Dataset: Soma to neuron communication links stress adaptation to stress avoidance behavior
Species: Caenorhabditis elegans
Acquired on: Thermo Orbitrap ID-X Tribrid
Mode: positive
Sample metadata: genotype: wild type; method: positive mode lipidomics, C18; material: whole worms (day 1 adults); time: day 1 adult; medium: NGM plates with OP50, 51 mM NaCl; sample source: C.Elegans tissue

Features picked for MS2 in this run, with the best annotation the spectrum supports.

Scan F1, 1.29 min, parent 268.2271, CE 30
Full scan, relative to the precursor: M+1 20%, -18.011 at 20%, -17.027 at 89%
strong (>30%): 192.174 [C13H22N+] 250.216 [C16H28NO+] 268.228 [C16H30NO2+ precursor]
medium (5-30%): 79.036 101.902 115.920 205.877
Assignment: Composition C16H30NO2+; not identified further.

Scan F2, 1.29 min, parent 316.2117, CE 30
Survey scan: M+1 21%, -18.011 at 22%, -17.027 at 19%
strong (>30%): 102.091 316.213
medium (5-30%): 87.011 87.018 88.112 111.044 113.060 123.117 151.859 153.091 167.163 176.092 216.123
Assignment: Not annotated.

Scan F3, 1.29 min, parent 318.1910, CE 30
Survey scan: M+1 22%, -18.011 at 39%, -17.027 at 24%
strong (>30%): 97.065 [C6H9O+] 99.044 [C5H7O2+] 101.060 [C5H9O2+] 113.060 [C6H9O2+] 115.075 [C6H11O2+] 157.087 [C8H13O3+]
medium (5-30%): 147.018
Assignment: Likely formula C15H24O6 ([M+NH4]+, ion C15H28NO6+).

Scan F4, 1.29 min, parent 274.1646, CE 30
strong (>30%): 81.939 99.081 [C6H11O+] 101.060 [C5H9O2+] 113.059 [C6H9O2+] 193.122 [C12H17O2+] 221.118 239.127 [C13H19O4+]
Assignment: Likely formula C13H20O5 ([M+NH4]+, ion C13H24NO5+).

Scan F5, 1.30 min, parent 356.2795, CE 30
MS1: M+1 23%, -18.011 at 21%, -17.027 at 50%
strong (>30%): 88.112 [C5H14N+] 111.080 [C7H11O+] 144.102 [C7H14NO2+] 323.148
Assignment: Composition C20H38NO4+; not identified further.

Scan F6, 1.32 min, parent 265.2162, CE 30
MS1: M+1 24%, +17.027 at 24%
strong (>30%): 59.065 109.065 [C7H9O+] 133.101 [C10H13+] 165.128 [C11H17O+] 265.216 [C17H29O2+ precursor]
Assignment: Composition C17H29O2+; not identified further.
Structure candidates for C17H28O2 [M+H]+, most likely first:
- Scopranone B, CC=C(CC)C1=C(CC(CC)CC)C(=O)C(CC)O1, p=18%
- 1-(3,3-diethoxy-2-methylpropyl)-4-propan-2-ylbenzene, CCOC(OCC)C(C)Cc1ccc(C(C)C)cc1, p=4%
- other, p=78%

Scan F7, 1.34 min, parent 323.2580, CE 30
strong (>30%): 109.101 [C8H13+] 121.101 [C9H13+] 123.117 [C9H15+] 135.116 [C10H15+] 135.896 149.133 [C11H17+] 165.129 305.244
Assignment: Composition C20H35O3+; not identified further.

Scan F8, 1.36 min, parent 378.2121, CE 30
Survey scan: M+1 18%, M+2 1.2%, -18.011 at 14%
strong (>30%): 55.054 [C4H7+] 57.033 [C3H5O+] 71.049 [C4H7O+] 85.065 [C5H9O+] 97.065 [C6H9O+] 99.044 [C5H7O2+] 101.059 [C5H9O2+] 111.080 [C7H11O+] 113.060 [C6H9O2+] 115.075 [C6H11O2+] 123.080 [C8H11O+] 131.070 [C6H11O3+]
medium (5-30%): 59.049 [C3H7O+] 60.081 67.054 [C5H7+] 69.070 [C5H9+] 73.065 [C4H9O+] 74.096 87.044 [C4H7O2+] 88.112 95.085 [C7H11+] 99.080 [C6H11O+] 109.065 [C7H9O+] 109.101 [C8H13+] 121.101 [C9H13+] 137.096 [C9H13O+] 141.090 [C8H13O2+] 142.099
Assignment: Composition C17H32NO8+; not identified further.
